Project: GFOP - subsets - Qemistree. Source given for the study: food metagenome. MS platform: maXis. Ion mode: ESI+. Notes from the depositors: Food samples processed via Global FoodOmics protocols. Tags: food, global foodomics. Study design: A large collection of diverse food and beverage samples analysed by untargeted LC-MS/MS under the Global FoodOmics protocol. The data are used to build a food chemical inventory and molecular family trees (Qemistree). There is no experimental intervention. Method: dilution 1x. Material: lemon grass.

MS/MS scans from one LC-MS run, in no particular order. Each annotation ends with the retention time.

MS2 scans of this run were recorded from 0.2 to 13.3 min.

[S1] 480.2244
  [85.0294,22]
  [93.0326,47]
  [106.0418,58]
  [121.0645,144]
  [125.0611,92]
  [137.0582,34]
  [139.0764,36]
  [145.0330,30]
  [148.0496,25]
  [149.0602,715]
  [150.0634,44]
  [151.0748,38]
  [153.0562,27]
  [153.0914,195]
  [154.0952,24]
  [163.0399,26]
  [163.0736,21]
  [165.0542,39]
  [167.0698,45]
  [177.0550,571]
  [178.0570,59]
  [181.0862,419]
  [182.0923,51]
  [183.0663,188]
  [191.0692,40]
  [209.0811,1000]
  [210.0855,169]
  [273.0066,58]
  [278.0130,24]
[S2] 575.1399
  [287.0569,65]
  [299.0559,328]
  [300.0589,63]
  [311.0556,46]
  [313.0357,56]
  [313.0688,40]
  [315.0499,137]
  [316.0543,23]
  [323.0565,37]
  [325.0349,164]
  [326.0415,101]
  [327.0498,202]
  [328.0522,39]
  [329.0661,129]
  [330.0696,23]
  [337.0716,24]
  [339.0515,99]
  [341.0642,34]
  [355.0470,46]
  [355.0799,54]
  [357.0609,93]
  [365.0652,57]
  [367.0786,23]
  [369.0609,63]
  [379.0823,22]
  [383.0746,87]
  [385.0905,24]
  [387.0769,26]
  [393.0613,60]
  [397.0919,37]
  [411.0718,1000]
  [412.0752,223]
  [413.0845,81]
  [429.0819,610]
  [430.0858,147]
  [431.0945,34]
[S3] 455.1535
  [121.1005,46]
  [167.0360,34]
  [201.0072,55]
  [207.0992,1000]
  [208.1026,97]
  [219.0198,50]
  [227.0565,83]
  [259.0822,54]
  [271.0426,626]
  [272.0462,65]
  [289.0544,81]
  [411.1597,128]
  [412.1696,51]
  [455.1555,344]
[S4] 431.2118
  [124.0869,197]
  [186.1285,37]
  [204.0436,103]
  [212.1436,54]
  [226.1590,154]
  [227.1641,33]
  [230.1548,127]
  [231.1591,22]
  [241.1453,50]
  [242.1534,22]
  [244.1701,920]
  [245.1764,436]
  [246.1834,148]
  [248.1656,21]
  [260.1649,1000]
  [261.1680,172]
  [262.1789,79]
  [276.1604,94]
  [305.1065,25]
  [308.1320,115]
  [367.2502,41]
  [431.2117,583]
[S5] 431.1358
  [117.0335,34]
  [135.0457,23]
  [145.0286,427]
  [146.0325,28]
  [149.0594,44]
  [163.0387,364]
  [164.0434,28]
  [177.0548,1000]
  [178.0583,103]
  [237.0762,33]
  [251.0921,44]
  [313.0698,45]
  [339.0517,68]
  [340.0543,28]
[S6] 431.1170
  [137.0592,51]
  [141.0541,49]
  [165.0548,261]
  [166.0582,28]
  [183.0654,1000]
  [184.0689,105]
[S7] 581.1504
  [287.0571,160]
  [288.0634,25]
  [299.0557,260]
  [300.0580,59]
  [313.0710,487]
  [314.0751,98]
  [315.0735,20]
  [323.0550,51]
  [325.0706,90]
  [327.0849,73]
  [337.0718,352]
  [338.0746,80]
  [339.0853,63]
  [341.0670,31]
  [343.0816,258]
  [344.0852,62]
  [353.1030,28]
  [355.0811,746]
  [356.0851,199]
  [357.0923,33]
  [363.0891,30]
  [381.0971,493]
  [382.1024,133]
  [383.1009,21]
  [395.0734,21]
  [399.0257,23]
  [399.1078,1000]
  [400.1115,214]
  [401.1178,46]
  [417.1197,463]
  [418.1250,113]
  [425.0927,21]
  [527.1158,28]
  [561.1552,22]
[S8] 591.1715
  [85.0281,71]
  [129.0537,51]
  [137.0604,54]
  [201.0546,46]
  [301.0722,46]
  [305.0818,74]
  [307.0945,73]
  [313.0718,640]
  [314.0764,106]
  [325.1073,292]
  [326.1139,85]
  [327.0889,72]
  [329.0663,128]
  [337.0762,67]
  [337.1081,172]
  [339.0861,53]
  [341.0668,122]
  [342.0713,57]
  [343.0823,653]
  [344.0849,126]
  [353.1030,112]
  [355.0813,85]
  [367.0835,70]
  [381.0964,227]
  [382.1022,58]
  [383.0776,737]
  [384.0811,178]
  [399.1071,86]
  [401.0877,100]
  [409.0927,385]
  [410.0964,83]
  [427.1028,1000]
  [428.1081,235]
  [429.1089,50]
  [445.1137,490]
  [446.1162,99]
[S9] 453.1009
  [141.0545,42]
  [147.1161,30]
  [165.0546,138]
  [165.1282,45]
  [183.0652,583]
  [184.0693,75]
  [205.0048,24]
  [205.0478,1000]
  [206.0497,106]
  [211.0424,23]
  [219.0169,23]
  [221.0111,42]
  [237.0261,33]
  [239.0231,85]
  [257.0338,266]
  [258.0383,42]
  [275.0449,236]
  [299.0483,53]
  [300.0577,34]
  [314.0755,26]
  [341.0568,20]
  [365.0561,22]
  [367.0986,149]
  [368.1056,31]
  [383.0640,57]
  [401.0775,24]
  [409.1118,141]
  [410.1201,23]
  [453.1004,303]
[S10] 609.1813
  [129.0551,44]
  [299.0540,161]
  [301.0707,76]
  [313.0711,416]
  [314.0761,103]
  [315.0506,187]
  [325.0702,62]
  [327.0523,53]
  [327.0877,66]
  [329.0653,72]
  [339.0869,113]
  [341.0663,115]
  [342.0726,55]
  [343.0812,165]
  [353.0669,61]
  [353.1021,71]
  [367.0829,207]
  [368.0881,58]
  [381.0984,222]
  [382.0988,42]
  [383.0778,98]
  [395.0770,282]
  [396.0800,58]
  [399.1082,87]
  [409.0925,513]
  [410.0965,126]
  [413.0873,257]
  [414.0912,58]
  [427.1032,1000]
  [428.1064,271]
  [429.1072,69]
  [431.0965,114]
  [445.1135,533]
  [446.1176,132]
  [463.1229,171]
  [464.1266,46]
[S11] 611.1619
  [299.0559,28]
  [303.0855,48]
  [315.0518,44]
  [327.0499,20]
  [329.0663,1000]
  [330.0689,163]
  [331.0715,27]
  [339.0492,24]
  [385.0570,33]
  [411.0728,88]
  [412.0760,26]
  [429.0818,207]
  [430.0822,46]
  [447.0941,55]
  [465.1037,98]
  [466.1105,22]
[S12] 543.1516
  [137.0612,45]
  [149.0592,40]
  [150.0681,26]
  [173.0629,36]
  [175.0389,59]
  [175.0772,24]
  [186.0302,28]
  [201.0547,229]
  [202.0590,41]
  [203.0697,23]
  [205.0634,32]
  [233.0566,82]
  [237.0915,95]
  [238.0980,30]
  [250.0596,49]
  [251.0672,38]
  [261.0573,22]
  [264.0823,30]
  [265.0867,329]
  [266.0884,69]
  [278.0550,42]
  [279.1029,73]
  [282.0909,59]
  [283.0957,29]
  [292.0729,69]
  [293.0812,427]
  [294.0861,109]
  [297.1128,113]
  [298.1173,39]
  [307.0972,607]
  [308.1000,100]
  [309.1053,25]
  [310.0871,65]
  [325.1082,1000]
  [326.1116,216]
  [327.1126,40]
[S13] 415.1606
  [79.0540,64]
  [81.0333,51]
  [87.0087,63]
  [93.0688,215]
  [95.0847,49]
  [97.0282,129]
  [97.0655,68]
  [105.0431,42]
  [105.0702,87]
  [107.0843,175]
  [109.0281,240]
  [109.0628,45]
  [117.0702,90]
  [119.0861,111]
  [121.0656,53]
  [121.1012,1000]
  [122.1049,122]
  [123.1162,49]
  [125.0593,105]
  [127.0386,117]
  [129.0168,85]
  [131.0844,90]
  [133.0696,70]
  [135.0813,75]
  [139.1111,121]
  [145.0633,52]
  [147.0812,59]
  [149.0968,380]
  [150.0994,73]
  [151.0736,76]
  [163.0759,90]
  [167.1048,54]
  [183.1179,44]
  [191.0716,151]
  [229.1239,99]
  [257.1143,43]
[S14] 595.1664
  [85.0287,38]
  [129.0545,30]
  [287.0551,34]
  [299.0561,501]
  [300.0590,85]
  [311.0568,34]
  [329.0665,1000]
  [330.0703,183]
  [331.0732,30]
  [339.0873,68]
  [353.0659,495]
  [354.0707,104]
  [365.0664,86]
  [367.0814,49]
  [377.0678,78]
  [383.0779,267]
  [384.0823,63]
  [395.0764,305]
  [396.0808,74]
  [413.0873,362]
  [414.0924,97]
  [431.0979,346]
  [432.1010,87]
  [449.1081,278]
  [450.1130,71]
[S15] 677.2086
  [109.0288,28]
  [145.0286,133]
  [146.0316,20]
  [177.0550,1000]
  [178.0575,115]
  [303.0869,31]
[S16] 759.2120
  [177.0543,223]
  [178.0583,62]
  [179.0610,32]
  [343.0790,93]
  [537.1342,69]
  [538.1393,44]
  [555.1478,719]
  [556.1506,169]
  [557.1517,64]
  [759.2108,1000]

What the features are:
S1 (480.2244): Likely formula C24H30O9 ([M+NH4]+, ion C24H34NO9+). Eluted at 3.69 min.
S2 (575.1399): Likely formula C27H26O14 ([M+H]+, ion C27H27O14+). Likely class: Flavonoids. Eluted at 4.38 min.
S3 (455.1535): Likely formula C19H28O11 ([M+Na]+, ion C19H28NaO11+). Eluted at 3.99 min.
S4 (431.2118): Likely formula C22H30N4O3S ([M+H]+, ion C22H31N4O3S+). Eluted at 5.23 min.
S5 (431.1358): Main product ions: 313.0698 C17H13O6+, 251.0921 C13H15O5+, 177.0548 C10H9O3+, 163.0387 C9H7O3+, 149.0594 C9H9O2+, 145.0286 C9H5O2+. Likely formula C22H22O9 ([M+H]+, ion C22H23O9+). Eluted at 4.82 min.
Possible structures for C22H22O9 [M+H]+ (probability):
  COc1cc(C=CC(=O)OCC(CO)OC(=O)C=Cc2ccc(O)c(O)c2)ccc1O (25%)
  COc1cc(C=CC(=O)OCC(O)COC(=O)C=Cc2ccc(O)c(O)c2)ccc1O (in silico) (9%)
  other (66%)
S6 (431.1170): Likely formula C18H22O12 ([M+H]+, ion C18H23O12+). Likely class: Organooxygen compounds. Eluted at 4.14 min.
S7 (581.1504): The ion is C26H29O15+. Eluted at 3.83 min.
S8 (591.1715): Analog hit: Cassiaoccidentalin A | CC1OC(c2c(O)cc3oc(-c4ccc(O)cc4)cc(=O)c3c2O)C(OC2OC(C)C(O)C(O)C2O)C(=O)C1O | [M+H]+ | delta +30.0106 | +CH2O. (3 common, 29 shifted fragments) That gives C28H30O14 ([M+H]+). The formula is firmer than the structure. Eluted at 4.42 min.
S9 (453.1009): Likely formula C18H22O12 ([M+Na]+, ion C18H22NaO12+). Likely class: Organooxygen compounds. Eluted at 4.16 min.
S10 (609.1813): Assigned ions: 445.1135 C22H21O10+, 427.1032 C22H19O9+. Likely formula C28H32O15 ([M+H]+, ion C28H33O15+). Eluted at 4.39 min.
S11 (611.1619): Fragment formulas: 465.1037 C21H21O12+, 447.0941 C21H19O11+, 429.0818 C21H17O10+, 329.0663 C17H13O7+. The ion is C27H31O16+. Likely class: Flavonoids. Eluted at 4.06 min.
S12 (543.1516): The ion is C27H27O12+. Eluted at 4.43 min.
S13 (415.1606): Main product ions: 149.0968 C10H13O+, 121.1012 C9H13+. The ion is C19H27O10+. Eluted at 3.98 min.
S14 (595.1664): The ion is C27H31O15+. Likely class: Flavonoids. Eluted at 3.55 min.
S15 (677.2086): [M+H-H2O]+ of C32H38O17: helonioside A, COc1cc(C=CC(=O)OCC2OC(CO)(OC3OC(CO)C(O)C(O)C3O)C(OC(=O)C=Cc3ccc(O)c(OC)c3)C2O)ccc1O, or an isomer much like it. Likely class: Cinnamic acids and derivatives. Eluted at 4.35 min.
S16 (759.2120): The ion is C34H40NaO18+. Eluted at 4.59 min.
